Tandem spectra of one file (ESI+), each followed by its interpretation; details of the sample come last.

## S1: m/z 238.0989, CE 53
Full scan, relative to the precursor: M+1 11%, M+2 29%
{"mzs": [89.0388, 115.0546, 116.0622, 125.0159, 128.0625, 129.0706, 157.0673, 166.1775, 188.8737, 220.0141, 236.1880, 238.1010], "intensities": [0.150, 0.149, 0.074, 1.000, 0.116, 0.073, 0.059, 0.065, 0.061, 0.064, 0.065, 0.101], "ann": ["C7H5+", "C9H7+", "", "C7H6Cl+", "C10H8+•", "C10H9+", "", "", "", "", "", "C13H17ClNO+ (precursor)"]}
Result: The ion is C13H17ClNO+. Class: Benzene and substituted derivatives. Estimated probability 0.99. RT = 31.7 min

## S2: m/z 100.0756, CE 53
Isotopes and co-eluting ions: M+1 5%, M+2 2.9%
{"mzs": [58.0292, 60.0448, 70.0373, 89.1271, 96.1110], "intensities": [0.140, 1.000, 0.117, 0.103, 0.112], "ann": ["C2H4NO+ (loss of C3H6)", "C2H6NO+ (loss of C3H4)", "", "", ""]}
Result: The ion is C5H10NO+. Estimated probability 0.99. RT = 31.9 min.
Ranked candidates for C5H9NO [M+H]+: alpha-Valerolactam, CCCC1NC1=O, p=0.12 | 3-propan-2-ylaziridin-2-one, CC(C)C1NC1=O, p=0.05 | N-methylcyclopropanecarboxamide, CNC(=O)C1CC1, p=0.04 | none of these, p=0.79

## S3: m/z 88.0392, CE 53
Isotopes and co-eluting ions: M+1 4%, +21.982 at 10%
{"mzs": [58.0656, 70.0654, 71.0131, 88.0396], "intensities": [0.044, 0.154, 1.000, 0.133], "ann": ["", "", "C3H3O2+ (loss of NH3)", "C3H6NO2+ (precursor)"]}
Result: The ion is C3H6NO2+. Estimated probability 1.00. RT = 32.0 min

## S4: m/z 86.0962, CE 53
{"mzs": [56.0498, 58.0656, 71.0732, 86.0967], "intensities": [0.399, 0.616, 1.000, 0.820], "ann": ["C3H6N+ (loss of C2H6)", "C3H8N+ (loss of C2H4)", "", "C5H12N+ (precursor)"]}
Result: The ion is C5H12N+. Class: Organonitrogen compounds. Estimated probability 1.00. RT = 31.7 min

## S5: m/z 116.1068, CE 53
{"mzs": [70.0655, 71.0131, 88.0350, 88.0394, 116.1081], "intensities": [1.000, 0.508, 0.065, 0.341, 0.090], "ann": ["C4H8N+ (loss of C2H6O)", "", "", "", "C6H14NO+ (precursor)"]}
Result: The ion is C6H14NO+. Estimated probability 0.99. RT = 32.0 min

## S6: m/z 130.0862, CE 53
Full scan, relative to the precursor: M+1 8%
{"mzs": [69.0255, 84.0811, 88.0396], "intensities": [0.582, 0.944, 1.000], "ann": ["", "C5H10N+ (loss of CH2O2)", "C3H6NO2+ (loss of C3H6)"]}
Result: The ion is C6H12NO2+. Class: Carboxylic acids and derivatives. Estimated probability 0.99. RT = 31.8 min

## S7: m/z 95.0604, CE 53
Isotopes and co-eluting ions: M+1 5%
{"mzs": [54.0344], "intensities": [1.000], "ann": ["C3H4N+ (loss of C2H3N)"]}
Result: The ion is C5H7N2+. Estimated probability 0.96. RT = 31.9 min

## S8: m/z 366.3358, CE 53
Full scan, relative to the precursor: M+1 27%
{"mzs": [55.0547, 60.9366, 67.0546, 81.0700, 109.1022], "intensities": [0.502, 0.265, 1.000, 0.639, 0.316], "ann": ["C4H7+", "", "C5H7+", "C6H9+", "C8H13+"]}
Result: The ion is C23H44NO2+. Estimated probability 0.98. RT = 31.7 min

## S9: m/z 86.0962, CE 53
{"mzs": [56.0500, 58.0656, 71.0733, 72.0549, 86.0969], "intensities": [0.236, 0.726, 0.891, 0.182, 1.000], "ann": ["C3H6N+ (loss of C2H6)", "C3H8N+ (loss of C2H4)", "", "", "C5H12N+ (precursor)"]}
Result: The ion is C5H12N+. Class: Organonitrogen compounds. Estimated probability 1.00. RT = 32.0 min

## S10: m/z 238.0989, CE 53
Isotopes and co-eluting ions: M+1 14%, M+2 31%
{"mzs": [54.9505, 62.0882, 70.0630, 71.0655, 83.9320, 89.0388, 111.9856, 116.0625, 125.0157, 128.0628, 153.0707, 163.0319, 174.1084, 179.0635, 238.0999], "intensities": [0.054, 0.052, 0.051, 0.050, 0.065, 0.104, 0.060, 0.061, 1.000, 0.105, 0.059, 0.078, 0.061, 0.056, 0.110], "ann": ["", "", "", "", "", "C7H5+", "", "", "C7H6Cl+", "C10H8+•", "", "C10H8Cl+ (loss of C3H9NO)", "", "C11H12Cl+ (loss of C2H5NO)", "C13H17ClNO+ (precursor)"]}
Result: The ion is C13H17ClNO+. Estimated probability 0.99. RT = 32.1 min

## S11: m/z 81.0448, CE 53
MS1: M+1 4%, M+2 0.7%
{"mzs": [53.9695, 53.9979, 54.0344, 64.9347, 81.0451], "intensities": [0.042, 0.133, 1.000, 0.046, 0.438], "ann": ["", "", "C3H4N+ (loss of HCN)", "", "C4H5N2+ (precursor)"]}
Result: The ion is C4H5N2+. Estimated probability 0.99. RT = 31.8 min.
Ranked candidates for C4H4N2 [M+H]+: Pyrimidine, c1cncnc1, p=0.14 | Pyrazine, c1cnccn1, p=0.07 | none of these, p=0.79

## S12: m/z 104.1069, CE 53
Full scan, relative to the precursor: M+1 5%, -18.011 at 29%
{"mzs": [58.0656, 60.0813, 68.9592, 90.0635, 104.1073], "intensities": [0.198, 0.345, 0.015, 0.016, 1.000], "ann": ["C3H8N+ (loss of C2H6O)", "C3H10N+ (loss of C2H4O)", "", "", "C5H14NO+ (precursor)"]}
Result: The ion is C5H14NO+. Class: Organonitrogen compounds. Estimated probability 1.00. RT = 32.0 min

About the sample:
Sample origin: Rattus norvegicus
Acquired on: Thermo Q Exactive Orbitrap
Study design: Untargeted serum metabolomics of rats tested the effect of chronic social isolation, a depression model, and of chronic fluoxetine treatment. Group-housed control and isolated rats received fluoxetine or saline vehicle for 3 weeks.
Material: serum
Treatment: vehicle (saline)
Health: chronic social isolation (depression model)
Time: 3 weeks treatment
Sample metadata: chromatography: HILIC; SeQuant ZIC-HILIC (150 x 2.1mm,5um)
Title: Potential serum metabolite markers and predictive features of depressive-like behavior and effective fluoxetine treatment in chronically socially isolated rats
